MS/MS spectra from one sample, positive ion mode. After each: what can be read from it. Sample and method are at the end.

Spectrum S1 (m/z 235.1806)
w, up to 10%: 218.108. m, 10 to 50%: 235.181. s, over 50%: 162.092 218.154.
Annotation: Likely formula C14H22N2O ([M+H]+, ion C14H23N2O+). Observed at 4.7 min.
Assigned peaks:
- 235.181 precursor
- 218.154 C14H20NO+ (NH3 lost)
- 162.092 C10H12NO+ (C4H11N lost)

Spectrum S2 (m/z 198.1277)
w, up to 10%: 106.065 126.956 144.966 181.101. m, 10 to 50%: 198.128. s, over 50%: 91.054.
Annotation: Composition C14H16N+; not identified further. Class: Benzene and substituted derivatives. Observed at 4.7 min.
Assigned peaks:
- 198.128 precursor
- 181.101 C14H13+ (NH3 lost)
- 91.054 C7H7+

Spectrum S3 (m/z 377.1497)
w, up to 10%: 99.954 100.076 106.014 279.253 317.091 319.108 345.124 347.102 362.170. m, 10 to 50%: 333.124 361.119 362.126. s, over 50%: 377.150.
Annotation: Composition C22H21N2O4+; not identified further. Observed at 4.8 min.
Assigned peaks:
- 377.150 precursor
- 362.126 C21H18N2O4+•
- 361.119 C21H17N2O4+ (CH4 lost)
- 347.102 C20H15N2O4+ (C2H6 lost)
- 345.124 C21H17N2O3+ (CH4O lost)
- 333.124 C20H17N2O3+ (C2H4O lost)
- 319.108 C19H15N2O3+ (C3H6O lost)
- 100.076 C5H10NO+

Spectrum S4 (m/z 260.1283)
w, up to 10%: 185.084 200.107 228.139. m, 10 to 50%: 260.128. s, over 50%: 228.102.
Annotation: Likely formula C15H17NO3 ([M+H]+, ion C15H18NO3+). Observed at 4.9 min.
Assigned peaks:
- 260.128 precursor
- 228.102 C14H14NO2+ (CH4O lost)
- 200.107 C13H14NO+ (C2H4O2 lost)

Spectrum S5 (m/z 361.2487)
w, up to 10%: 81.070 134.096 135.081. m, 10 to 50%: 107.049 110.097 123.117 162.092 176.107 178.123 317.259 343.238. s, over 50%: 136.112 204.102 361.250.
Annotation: Likely formula C21H32N2O3 ([M+H]+, ion C21H33N2O3+). Observed at 4.9 min.
Assigned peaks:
- 361.250 precursor
- 343.238 C21H31N2O2+ (H2O lost)
- 317.259 C20H33N2O+ (CO2 lost)
- 204.102 C12H14NO2+
- 178.123 C11H16NO+
- 176.107 C11H14NO+
- 162.092 C10H12NO+
- 136.112 C9H14N+
- 135.081 C9H11O+
- 134.096 C9H12N+
- 123.117 C9H15+
- 110.097 C7H12N+
- 107.049 C7H7O+
- 81.070 C6H9+

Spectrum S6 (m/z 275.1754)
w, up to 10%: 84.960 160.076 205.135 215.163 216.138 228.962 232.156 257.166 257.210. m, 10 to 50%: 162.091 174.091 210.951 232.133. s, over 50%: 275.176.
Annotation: Likely formula C16H22N2O2 ([M+H]+, ion C16H23N2O2+). Class: Indoles and derivatives. Observed at 5.0 min.
Assigned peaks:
- 275.176 precursor
- 257.166 C16H21N2O+ (H2O lost)
- 232.133 C14H18NO2+ (C2H5N lost)
- 216.138 C14H18NO+ (C2H5NO lost)
- 174.091 C11H12NO+
- 162.091 C10H12NO+
- 160.076 C10H10NO+

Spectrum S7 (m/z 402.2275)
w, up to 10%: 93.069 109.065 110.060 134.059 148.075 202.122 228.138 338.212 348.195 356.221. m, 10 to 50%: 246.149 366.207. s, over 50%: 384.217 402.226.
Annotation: Level 2: C23H31NO5 | [M+H]+ | C1(=O)CC(C)C2CCC3(CC(O)C4=NCCC45CCC(C=C)=CC5C(O3)C1O)O2. Observed at 5.1 min.
Assigned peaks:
- 402.226 precursor
- 384.217 C23H30NO4+ (H2O lost)
- 366.207 C23H28NO3+ (2 H2O lost)
- 356.221 C22H30NO3+ (CH2O2 lost)
- 338.212 C22H28NO2+ (CH2O2 + H2O lost)
- 246.149 C15H20NO2+
- 228.138 C15H18NO+
- 202.122 C13H16NO+
- 148.075 C9H10NO+
- 134.059 C8H8NO+
- 110.060 C6H8NO+
- 109.065 C7H9O+
- 93.069 C7H9+

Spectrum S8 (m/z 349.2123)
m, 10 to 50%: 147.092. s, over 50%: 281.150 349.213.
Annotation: Composition C19H29N2O4+; not identified further. Observed at 5.3 min.
Assigned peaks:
- 349.213 precursor
- 281.150 C14H21N2O4+ (C5H8 lost)
- 147.092 C9H11N2+

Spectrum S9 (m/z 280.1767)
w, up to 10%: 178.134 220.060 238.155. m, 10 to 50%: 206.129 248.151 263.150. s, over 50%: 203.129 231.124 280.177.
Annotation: Likely formula C13H21N5O2 ([M+H]+, ion C13H22N5O2+). Observed at 5.5 min.
Assigned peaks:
- 280.177 precursor
- 263.150 C13H19N4O2+ (NH3 lost)
- 248.151 C12H18N5O+ (CH4O lost)
- 238.155 C12H20N3O2+ (CH2N2 lost)
- 231.124 C12H15N4O+ (CH7NO lost)
- 206.129 C11H16N3O+ (C2H6N2O lost)
- 203.129 C11H15N4+ (C2H7NO2 lost)
- 178.134 C10H16N3+

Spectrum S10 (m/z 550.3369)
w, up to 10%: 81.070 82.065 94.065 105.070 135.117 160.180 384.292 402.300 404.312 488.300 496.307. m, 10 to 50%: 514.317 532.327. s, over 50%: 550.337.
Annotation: Likely formula C30H47NO8 ([M+H]+, ion C30H48NO8+). Class: Steroids and steroid derivatives. Observed at 5.5 min.
Assigned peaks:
- 550.337 precursor
- 532.327 C30H46NO7+ (H2O lost)
- 514.317 C30H44NO6+ (2 H2O lost)
- 496.307 C30H42NO5+ (3 H2O lost)
- 488.300 C28H42NO6+ (C2H6O2 lost)
- 402.300 C25H40NO3+
- 94.065 C6H8N+
Possible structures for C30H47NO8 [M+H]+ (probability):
- CC1CCC2N(C1)CC1C(C(O)C3OC(C)(C)OC34C1CC13OC5(O)C(O)CCC1(C)C5CC(O)C43)C2(C)O, p=0.37
- something else, p=0.63

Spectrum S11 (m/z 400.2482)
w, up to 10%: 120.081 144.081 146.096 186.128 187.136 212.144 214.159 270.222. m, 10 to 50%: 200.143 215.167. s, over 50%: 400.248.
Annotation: Tentative composition C24H34NO4+. Observed at 5.7 min.
Assigned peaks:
- 400.248 precursor
- 270.222 C19H28N+
- 215.167 C15H21N+•
- 214.159 C15H20N+
- 212.144 C15H18N+
- 200.143 C14H18N+
- 186.128 C13H16N+
- 144.081 C10H10N+

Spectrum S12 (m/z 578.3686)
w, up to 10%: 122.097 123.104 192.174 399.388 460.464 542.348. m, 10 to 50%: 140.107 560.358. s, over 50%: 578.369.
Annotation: Tentative composition C32H52NO8+. Observed at 5.8 min.
Assigned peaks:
- 578.369 precursor
- 560.358 C32H50NO7+ (H2O lost)
- 542.348 C32H48NO6+ (2 H2O lost)
- 140.107 C8H14NO+
- 122.097 C8H12N+

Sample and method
Source given for the study: environmental samples
MS platform: Q Exactive
Material: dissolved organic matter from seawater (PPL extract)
Setting: oxycline
Method: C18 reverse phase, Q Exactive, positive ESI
Extract: solid phase extraction (PPL), methanol
Data set: Lab ETNP 2017 and 2018
Keywords: DOM, marine metabolomes
MassIVE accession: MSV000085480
